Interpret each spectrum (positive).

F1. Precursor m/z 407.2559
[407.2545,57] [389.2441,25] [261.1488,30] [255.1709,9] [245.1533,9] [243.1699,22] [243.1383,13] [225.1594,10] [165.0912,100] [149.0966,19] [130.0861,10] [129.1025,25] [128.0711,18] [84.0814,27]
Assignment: Ion C22H35N2O5+, likely [M+H]+ of C22H34N2O5; structure open. Retention time: 3.3 min.
Annotated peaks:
  84.0814 C5H10N+
  128.0711 C6H10NO2+
  129.1025 C6H13N2O+
  130.0861 C6H12NO2+
  149.0966 C10H13O+
  165.0912 C10H13O2+
  225.1594 C12H21N2O2+
  243.1383 C16H19O2+
  243.1699 C12H23N2O3+
  245.1533 C16H21O2+
  255.1709 C13H23N2O3+
  261.1488 C16H21O3+
  389.2441 C22H33N2O4+
  407.2545 C22H35N2O5+ (precursor)
Ranked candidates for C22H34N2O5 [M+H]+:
  Cc1c(C)c2c(c(C)c1O)CCC(C)(CCC(=O)NC(CCCCN)C(=O)O)O2 (in silico) (0.17)
  Cc1c(C)c2c(c(C)c1O)CCC(C)(CCC(=O)NCCCCC(N)C(=O)O)O2 (in silico) (0.05)
  something else (0.78)

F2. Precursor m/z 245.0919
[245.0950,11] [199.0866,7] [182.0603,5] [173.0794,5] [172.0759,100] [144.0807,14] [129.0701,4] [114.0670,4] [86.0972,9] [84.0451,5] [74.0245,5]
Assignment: Ion C13H13N2O3+, likely [M+H]+ of C13H12N2O3; structure open. Retention time: 0.7 min.
Annotated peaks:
  74.0245 C2H4NO2+
  84.0451 C4H6NO+
  129.0701 C10H9+
  144.0807 C10H10N+
  172.0759 C11H10NO+
  182.0603 C12H8NO+
  199.0866 C12H11N2O+
  245.0950 C13H13N2O3+ (precursor)
Ranked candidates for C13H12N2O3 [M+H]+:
  O=Cn1c2c(c3ccccc31)CC(C(=O)O)NC2 (0.24)
  O=C1Cc2[nH]c3ccccc3c2CC(C(=O)O)N1 (0.06)
  O=CC1NC(C(=O)O)Cc2c1[nH]c1ccccc21 (in silico) (0.05)
  O=C1C=C2C=CC=C3NC=C(CC(C(=O)O)N1)C23 (0.04)
  something else (0.61)

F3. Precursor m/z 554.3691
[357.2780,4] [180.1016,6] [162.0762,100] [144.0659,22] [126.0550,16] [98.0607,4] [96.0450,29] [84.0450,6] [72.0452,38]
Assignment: Ion C30H52NO8+, likely [M+H]+ of C30H51NO8; structure open. Class: Steroids and steroid derivatives. Retention time: 3.8 min.
Annotated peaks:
  72.0452 C3H6NO+
  84.0450 C4H6NO+
  96.0450 C5H6NO+
  98.0607 C5H8NO+
  126.0550 C6H8NO2+
  144.0659 C6H10NO3+
  162.0762 C6H12NO4+
  180.1016 C10H14NO2+

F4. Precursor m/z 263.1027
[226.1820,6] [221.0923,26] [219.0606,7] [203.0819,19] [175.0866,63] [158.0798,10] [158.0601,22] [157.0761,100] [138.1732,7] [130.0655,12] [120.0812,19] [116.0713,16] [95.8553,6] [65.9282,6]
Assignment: Ion C13H15N2O4+, likely [M+H]+ of C13H14N2O4; structure open. Class: Indoles and derivatives. Retention time: 2.0 min.
Annotated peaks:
  116.0713 C5H10NO2+
  120.0812 C8H10N+
  130.0655 C9H8N+
  157.0761 C10H9N2+
  158.0601 C10H8NO+
  175.0866 C10H11N2O+
  203.0819 C11H11N2O2+
  221.0923 C11H13N2O3+
Ranked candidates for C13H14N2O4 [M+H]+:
  CC(=O)N1C(C(=O)O)CC2(O)c3ccccc3NC12 (0.40)
  2-acetamido-3-(2-oxo-1,3-dihydroindol-3-yl)propanoic acid, CC(=O)NC(CC1C(=O)Nc2ccccc21)C(=O)O (0.16)
  something else (0.44)

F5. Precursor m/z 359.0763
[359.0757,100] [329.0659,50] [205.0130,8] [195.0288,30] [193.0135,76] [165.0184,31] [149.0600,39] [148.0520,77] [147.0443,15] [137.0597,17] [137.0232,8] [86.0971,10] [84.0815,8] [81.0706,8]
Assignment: Best formula C18H14O8 as [M+H]+; not identified further. Retention time: 2.9 min.
Annotated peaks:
  81.0706 C6H9+
  137.0232 C7H5O3+
  137.0597 C8H9O2+
  147.0443 C9H7O2+
  148.0520 C9H8O2+•
  149.0600 C9H9O2+
  165.0184 C8H5O4+
  193.0135 C9H5O5+
  195.0288 C9H7O5+
  329.0659 C17H13O7+
  359.0757 C18H15O8+ (precursor)

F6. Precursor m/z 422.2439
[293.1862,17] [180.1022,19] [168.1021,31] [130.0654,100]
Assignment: Ion C25H32N3O3+, likely [M+H]+ of C25H31N3O3; structure open. Retention time: 4.9 min.
Annotated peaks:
  130.0654 C9H8N+
  168.1021 C9H14NO2+
  180.1022 C10H14NO2+
  293.1862 C16H25N2O3+

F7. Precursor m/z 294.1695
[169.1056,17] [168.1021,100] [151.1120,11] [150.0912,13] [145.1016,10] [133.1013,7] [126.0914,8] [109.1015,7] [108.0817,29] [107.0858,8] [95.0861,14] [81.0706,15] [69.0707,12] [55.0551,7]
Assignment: Ion formula C16H24NO4+; adduct and structure open. Retention time: 5.1 min.
Annotated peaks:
  55.0551 C4H7+
  69.0707 C5H9+
  81.0706 C6H9+
  95.0861 C7H11+
  107.0858 C8H11+
  108.0817 C7H10N+
  109.1015 C8H13+
  126.0914 C7H12NO+
  133.1013 C10H13+
  145.1016 C11H13+
  150.0912 C9H12NO+
  151.1120 C10H15O+
  168.1021 C9H14NO2+

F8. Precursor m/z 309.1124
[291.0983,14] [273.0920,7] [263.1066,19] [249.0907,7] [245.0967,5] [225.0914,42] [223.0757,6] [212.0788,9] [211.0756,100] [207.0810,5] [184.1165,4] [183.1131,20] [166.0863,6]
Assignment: Ion formula C19H17O4+; adduct and structure open. Retention time: 2.8 min.
Annotated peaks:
  207.0810 C15H11O+
  211.0756 C14H11O2+
  223.0757 C15H11O2+
  225.0914 C15H13O2+
  245.0967 C18H13O+
  249.0907 C17H13O2+
  263.1066 C18H15O2+
  273.0920 C19H13O2+

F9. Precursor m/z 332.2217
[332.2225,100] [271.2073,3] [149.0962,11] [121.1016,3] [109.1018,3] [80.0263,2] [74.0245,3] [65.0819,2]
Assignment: Ion formula C20H30NO3+; adduct and structure open. Retention time: 5.8 min.
Annotated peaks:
  74.0245 C2H4NO2+
  80.0263 C5H4O+•
  109.1018 C8H13+
  121.1016 C9H13+
  149.0962 C10H13O+
  332.2225 C20H30NO3+ (precursor)

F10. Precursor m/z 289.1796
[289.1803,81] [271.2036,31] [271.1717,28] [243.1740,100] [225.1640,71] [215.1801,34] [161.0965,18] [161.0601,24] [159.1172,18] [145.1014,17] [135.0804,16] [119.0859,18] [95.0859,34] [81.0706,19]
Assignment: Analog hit: 7-hydroxy-1,4a-dimethyl-9-oxo-7-propan-2-yl-2,3,4,4b,5,6,10,10a-octahydrophenanthrene-1-carboxylic acid | CC(C)C1(O)C=C2C(=O)CC3C(C)(C(=O)O)CCCC3(C)C2CC1 | [M+H-H2O]+ | delta -28.0313 | -C2H4. That gives C18H25O3+. The scaffold is a hypothesis. Retention time: 3.2 min.
Annotated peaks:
  81.0706 C6H9+
  95.0859 C7H11+
  119.0859 C9H11+
  135.0804 C9H11O+
  145.1014 C11H13+
  159.1172 C12H15+
  161.0965 C11H13O+
  215.1801 C16H23+
  225.1640 C17H21+
  243.1740 C17H23O+
  289.1803 C18H25O3+ (precursor)

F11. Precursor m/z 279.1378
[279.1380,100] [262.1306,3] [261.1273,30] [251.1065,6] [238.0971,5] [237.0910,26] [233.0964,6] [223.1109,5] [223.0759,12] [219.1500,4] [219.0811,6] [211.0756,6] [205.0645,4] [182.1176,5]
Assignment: Ion formula C19H19O2+; adduct and structure open. Retention time: 3.4 min.
Annotated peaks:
  205.0645 C15H9O+
  211.0756 C14H11O2+
  219.0811 C16H11O+
  223.0759 C15H11O2+
  233.0964 C17H13O+
  237.0910 C16H13O2+
  251.1065 C17H15O2+
  261.1273 C19H17O+
  279.1380 C19H19O2+ (precursor)

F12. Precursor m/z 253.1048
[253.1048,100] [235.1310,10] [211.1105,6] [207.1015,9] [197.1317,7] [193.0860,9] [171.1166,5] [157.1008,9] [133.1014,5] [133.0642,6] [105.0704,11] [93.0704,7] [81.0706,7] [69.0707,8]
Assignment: Ion formula C11H18NaO5+; adduct and structure open. Another ion of the same compound would help confirm this. Retention time: 3.0 min.
Annotated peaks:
  69.0707 C5H9+
  81.0706 C6H9+
  93.0704 C7H9+
  105.0704 C8H9+
  133.0642 C9H9O+
  133.1014 C10H13+
  193.0860 C11H13O3+
  253.1048 C11H18NaO5+ (precursor)

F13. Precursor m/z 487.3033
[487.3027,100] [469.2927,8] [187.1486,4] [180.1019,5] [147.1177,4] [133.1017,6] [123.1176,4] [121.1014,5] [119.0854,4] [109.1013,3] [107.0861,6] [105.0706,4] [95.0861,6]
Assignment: Ion C27H44NaO6+, likely [M+Na]+ of C27H44O6; structure open. Retention time: 4.1 min.
Annotated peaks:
  95.0861 C7H11+
  105.0706 C8H9+
  107.0861 C8H11+
  109.1013 C8H13+
  119.0854 C9H11+
  121.1014 C9H13+
  123.1176 C9H15+
  133.1017 C10H13+
  147.1177 C11H15+
  187.1486 C14H19+
  469.2927 C27H42NaO5+
  487.3027 C27H44NaO6+ (precursor)
Ranked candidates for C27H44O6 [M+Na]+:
  Ecdysone, CC(C(O)CCC(C)(C)O)C1CCC2(O)C3=CC(=O)C4CC(O)C(O)CC4(C)C3CCC12C (0.44)
  Ponasterone A, CC(C)CCC(O)C(C)(O)C1CCC2(O)C3=CC(=O)C4CC(O)C(O)CC4(C)C3CCC12C (0.06)
  CC(CCC(O)C(C)(C)O)C1CCC2C(=CC3OOCC4=C3CC(O)CC4O)CCCC21C (0.05)
  something else (0.45)

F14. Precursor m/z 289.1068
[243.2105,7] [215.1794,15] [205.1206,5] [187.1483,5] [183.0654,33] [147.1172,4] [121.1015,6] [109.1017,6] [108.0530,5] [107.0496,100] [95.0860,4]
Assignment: Ion C16H17O5+, likely [M+H]+ of C16H16O5; structure open. Retention time: 4.8 min.
Annotated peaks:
  95.0860 C7H11+
  107.0496 C7H7O+
  109.1017 C8H13+
  121.1015 C9H13+
  183.0654 C9H11O4+
Ranked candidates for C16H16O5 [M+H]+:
  Asebogenin, COc1cc(O)c(C(=O)CCc2ccc(O)cc2)c(O)c1 (0.18)
  COc1cc(O)cc(O)c1C(=O)CCc1ccc(O)cc1 (0.05)
  something else (0.77)

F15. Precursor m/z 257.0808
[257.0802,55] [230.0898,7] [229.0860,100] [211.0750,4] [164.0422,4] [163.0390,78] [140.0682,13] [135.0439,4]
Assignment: Ion C15H13O4+, likely [M+H]+ of C15H12O4; structure open. Retention time: 3.2 min.
Annotated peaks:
  135.0439 C8H7O2+
  163.0390 C9H7O3+
  211.0750 C14H11O2+
  229.0860 C14H13O3+
  257.0802 C15H13O4+ (precursor)

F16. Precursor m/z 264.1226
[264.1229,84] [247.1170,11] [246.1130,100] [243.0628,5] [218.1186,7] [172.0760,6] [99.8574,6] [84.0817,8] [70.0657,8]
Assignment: Ion C14H18NO4+, likely [M+H]+ of C14H17NO4; structure open. Retention time: 0.7 min.
Annotated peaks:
  70.0657 C4H8N+
  84.0817 C5H10N+
  172.0760 C11H10NO+
  218.1186 C13H16NO2+
  246.1130 C14H16NO3+
  264.1229 C14H18NO4+ (precursor)

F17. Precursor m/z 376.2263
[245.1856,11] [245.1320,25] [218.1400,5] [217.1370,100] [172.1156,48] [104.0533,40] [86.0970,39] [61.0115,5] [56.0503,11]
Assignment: Ion formula C17H34N3O4S+; adduct and structure open. Retention time: 3.1 min.
Annotated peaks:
  56.0503 C3H6N+
  61.0115 C2H5S+
  86.0970 C5H12N+
  104.0533 C4H10NS+
  172.1156 C9H18NS+
  217.1370 C10H21N2OS+
  245.1320 C11H21N2O2S+
  245.1856 C12H25N2O3+

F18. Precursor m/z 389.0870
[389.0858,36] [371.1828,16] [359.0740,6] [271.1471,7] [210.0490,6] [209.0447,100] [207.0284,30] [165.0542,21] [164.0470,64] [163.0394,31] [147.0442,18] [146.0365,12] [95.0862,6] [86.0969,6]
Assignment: Ion C19H17O9+, likely [M+H]+ of C19H16O9; structure open. Retention time: 3.2 min.
Annotated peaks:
  95.0862 C7H11+
  146.0365 C9H6O2+•
  147.0442 C9H7O2+
  163.0394 C9H7O3+
  164.0470 C9H8O3+•
  165.0542 C9H9O3+
  207.0284 C10H7O5+
  209.0447 C10H9O5+
  389.0858 C19H17O9+ (precursor)
Ranked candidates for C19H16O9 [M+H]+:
  COc1cc2ccc(=O)oc2c2c1OC(CO)C(c1cc(O)c(O)c(O)c1)O2 (in silico) (0.09)
  COc1cc2ccc(=O)oc2c2c1OC(c1cc(O)c(O)c(O)c1)C(CO)O2 (in silico) (0.06)
  something else (0.85)

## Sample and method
Organism or sample type: Rattus norvegicus
Acquired on: Q Exactive
This injection: material: feces; latitude and longitude as deposited: 42.06 N, 87.67 W; extract: methanol-water methanol-water (1:1); strain: Sprague Dawley; time: time point 2; method: C18 reverse phase, positive mode, Q Exactive; treatment: prebiotic diet (GOS and polydextrose)
Title: ONR Primary - Stool and Plasma
